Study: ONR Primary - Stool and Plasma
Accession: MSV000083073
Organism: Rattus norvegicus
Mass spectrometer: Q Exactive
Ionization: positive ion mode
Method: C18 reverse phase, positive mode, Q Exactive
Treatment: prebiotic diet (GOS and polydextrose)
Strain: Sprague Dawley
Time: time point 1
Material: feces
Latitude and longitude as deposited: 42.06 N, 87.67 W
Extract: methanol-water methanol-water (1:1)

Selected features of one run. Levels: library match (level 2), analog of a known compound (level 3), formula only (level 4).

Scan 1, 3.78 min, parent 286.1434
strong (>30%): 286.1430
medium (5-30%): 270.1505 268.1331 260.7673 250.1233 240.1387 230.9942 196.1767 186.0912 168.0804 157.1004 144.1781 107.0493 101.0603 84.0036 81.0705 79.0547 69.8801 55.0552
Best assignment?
Composition C17H20NO3+; not identified further. Confidence 0.99.
Peak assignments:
- 286.1430: precursor
- 268.1331: C17H18NO2+ (H2O lost)
- 250.1233: C17H16NO+ (2 H2O lost)
- 240.1387: C16H18NO+ (CH2O2 lost)
- 186.0912: C12H12NO+ (C5H8O2 lost)
- 168.0804: C12H10N+ (C5H10O3 lost)
- 157.1004: C12H13+ (C5H7NO3 lost)
- 107.0493: C7H7O+ (C10H13NO2 lost)
- 101.0603: C5H9O2+ (C12H11NO lost)
- 81.0705: C6H9+
- 79.0547: C6H7+
- 55.0552: C4H7+

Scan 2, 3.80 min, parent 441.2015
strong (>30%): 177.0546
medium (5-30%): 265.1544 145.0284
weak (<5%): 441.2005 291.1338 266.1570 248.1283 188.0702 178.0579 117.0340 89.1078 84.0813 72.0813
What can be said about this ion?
Neutral formula C24H28N2O6 ([M+H]+); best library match Diferuloyl putrescine, SMILES N(CCCCNC(=O)C=Cc1ccc(O)c(OC)c1)C(=O)C=Cc1ccc(O)c(OC)c1. Stereochemistry is not determined.
Peak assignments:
- 441.2005: precursor
- 291.1338: C15H19N2O4+ from *C(=O)NCCCCNC(=O)C=Cc1ccc(O)c(OC)c1
- 265.1544: C14H21N2O3+ from *NCCCCNC(=O)C=Cc1ccc(O)c(OC)c1
- 248.1283: C14H18NO3+ from *CCCCNC(=O)C=Cc1ccc(O)c(OC)c1
- 177.0546: C10H9O3+ feruloyl acylium
- 145.0284: C9H5O2+
- 117.0340: C8H5O+

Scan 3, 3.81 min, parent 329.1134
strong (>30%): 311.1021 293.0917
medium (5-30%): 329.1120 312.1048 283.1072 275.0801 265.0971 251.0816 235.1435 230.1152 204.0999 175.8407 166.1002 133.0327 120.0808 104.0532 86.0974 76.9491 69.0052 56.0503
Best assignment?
Ion C17H17N2O5+, likely [M+H]+ of C17H16N2O5; structure open. Confidence 0.93.
Ranked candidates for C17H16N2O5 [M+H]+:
- O=C(O)c1cc2c([nH]c3ccccc32)c(C(=O)CCC(O)CO)n1 (in silico) 17%
- not listed 83%
Peak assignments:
- 329.1120: precursor
- 311.1021: C17H15N2O4+ (H2O lost)
- 293.0917: C17H13N2O3+ (2 H2O lost)
- 283.1072: C16H15N2O3+ (CH2O2 lost)
- 265.0971: C16H13N2O2+ (CH2O2 + H2O lost)
- 251.0816: C15H11N2O2+ (C2H6O3 lost)
- 120.0808: C8H10N+
- 56.0503: C3H6N+

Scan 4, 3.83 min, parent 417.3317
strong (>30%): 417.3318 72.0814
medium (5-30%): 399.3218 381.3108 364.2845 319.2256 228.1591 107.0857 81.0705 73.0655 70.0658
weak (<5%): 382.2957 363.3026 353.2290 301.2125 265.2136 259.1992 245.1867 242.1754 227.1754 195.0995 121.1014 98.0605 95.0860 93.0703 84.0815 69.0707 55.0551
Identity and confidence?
Composition C22H45N2O5+; not identified further. Confidence 0.99.
Peak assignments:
- 417.3318: precursor
- 399.3218: C22H43N2O4+ (H2O lost)
- 382.2957: C22H40NO4+ (H2O + NH3 lost)
- 381.3108: C22H41N2O3+ (2 H2O lost)
- 364.2845: C22H38NO3+ (2 H2O + NH3 lost)
- 363.3026: C22H39N2O2+ (3 H2O lost)
- 301.2125: C15H29N2O4+ (C7H16O lost)
- 265.2136: C12H29N2O4+ (C10H16O lost)
- 245.1867: C12H25N2O3+ (C10H20O2 lost)
- 242.1754: C13H24NO3+ (C9H21NO2 lost)
- 228.1591: C12H22NO3+ (C10H23NO2 lost)
- 227.1754: C12H23N2O2+ (C10H22O3 lost)
- 121.1014: C9H13+
- 107.0857: C8H11+
- 98.0605: C5H8NO+
- 95.0860: C7H11+
- 93.0703: C7H9+
- 84.0815: C5H10N+
- 81.0705: C6H9+
- 73.0655: C4H9O+
- 72.0814: C4H10N+
- 70.0658: C4H8N+
- 69.0707: C5H9+
- 55.0551: C4H7+

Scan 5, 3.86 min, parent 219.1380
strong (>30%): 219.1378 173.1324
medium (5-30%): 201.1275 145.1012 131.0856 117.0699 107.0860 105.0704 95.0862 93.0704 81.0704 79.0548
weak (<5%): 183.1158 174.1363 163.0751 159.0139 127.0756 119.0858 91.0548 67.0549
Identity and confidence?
Ion C14H19O2+, likely [M+H]+ of C14H18O2; structure open. Confidence 0.97.
Peak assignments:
- 219.1378: precursor
- 201.1275: C14H17O+ (H2O lost)
- 173.1324: C13H17+ (CH2O2 lost)
- 145.1012: C11H13+ (C3H6O2 lost)
- 131.0856: C10H11+ (C4H8O2 lost)
- 127.0756: C7H11O2+ (C7H8 lost)
- 117.0699: C9H9+ (C5H10O2 lost)
- 107.0860: C8H11+ (C6H8O2 lost)
- 105.0704: C8H9+ (C6H10O2 lost)
- 95.0862: C7H11+ (C7H8O2 lost)
- 93.0704: C7H9+ (C7H10O2 lost)
- 81.0704: C6H9+ (C8H10O2 lost)
- 79.0548: C6H7+ (C8H12O2 lost)

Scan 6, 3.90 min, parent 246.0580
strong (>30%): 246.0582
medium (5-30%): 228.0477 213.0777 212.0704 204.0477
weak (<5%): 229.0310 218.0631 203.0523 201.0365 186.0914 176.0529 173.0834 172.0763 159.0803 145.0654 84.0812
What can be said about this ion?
Ion C13H12NO2S+, likely [M+H]+ of C13H11NO2S; structure open. Confidence 1.00.
Peak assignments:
- 246.0582: precursor
- 228.0477: C13H10NOS+ (H2O lost)
- 218.0631: C12H12NOS+ (CO lost)
- 213.0777: C13H11NO2+•
- 212.0704: C13H10NO2+ (H2S lost)
- 204.0477: C11H10NOS+ (C2H2O lost)
- 203.0523: C12H11OS+ (HNCO lost)
- 201.0365: C12H9OS+ (CH3NO lost)
- 186.0914: C12H12NO+ (COS lost)
- 176.0529: C10H10NS+ (C3H2O2 lost)
- 173.0834: C11H11NO+•
- 172.0763: C11H10NO+ (C2H2OS lost)
- 159.0803: C11H11O+ (C2HNOS lost)
- 145.0654: C10H9O+ (C3H3NOS lost)

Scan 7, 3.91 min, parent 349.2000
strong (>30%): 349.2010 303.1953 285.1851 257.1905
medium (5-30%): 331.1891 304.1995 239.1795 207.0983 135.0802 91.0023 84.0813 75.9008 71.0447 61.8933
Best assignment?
Ion C20H29O5+, likely [M+H]+ of C20H28O5; structure open. Confidence 0.95.
Ranked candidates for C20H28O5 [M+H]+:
- Gibberellin A53, C=C1CC23CC1(O)CCC2C1(C)CCCC(C)(C(=O)O)C1C3C(=O)O 14%
- C=C1C(=O)OC23CCC4C(C)(C(=O)O)CCCC4(C)C2CCC1(O)C3 9%
- not listed 77%
Peak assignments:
- 349.2010: precursor
- 303.1953: C19H27O3+ (CH2O2 lost)
- 285.1851: C19H25O2+ (CH2O2 + H2O lost)
- 257.1905: C18H25O+ (C2H4O4 lost)
- 239.1795: C18H23+ (C2H6O5 lost)
- 135.0802: C9H11O+
- 91.0023: C2H3O4+

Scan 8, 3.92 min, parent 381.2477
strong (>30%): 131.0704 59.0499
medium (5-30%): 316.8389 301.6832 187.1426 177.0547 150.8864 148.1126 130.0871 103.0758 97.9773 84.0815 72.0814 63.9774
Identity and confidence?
Ion C18H37O8+, likely [M+H]+ of C18H36O8; structure open. Confidence 0.93.
Ranked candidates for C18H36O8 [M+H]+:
- CC(O)COC(C)COC(C)COC(C)COC(C)COC(C)C(=O)O (in silico) 18%
- CC(O)COC(C)COC(C)COC(C)C(=O)OC(C)COC(C)CO 5%
- CC(O)COC(C)COC(C)COC(C)COC(C)COCCC(=O)O 3%
- not listed 74%
Peak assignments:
- 177.0547: C10H9O3+
- 131.0704: C6H11O3+
- 103.0758: C5H11O2+
- 59.0499: C3H7O+
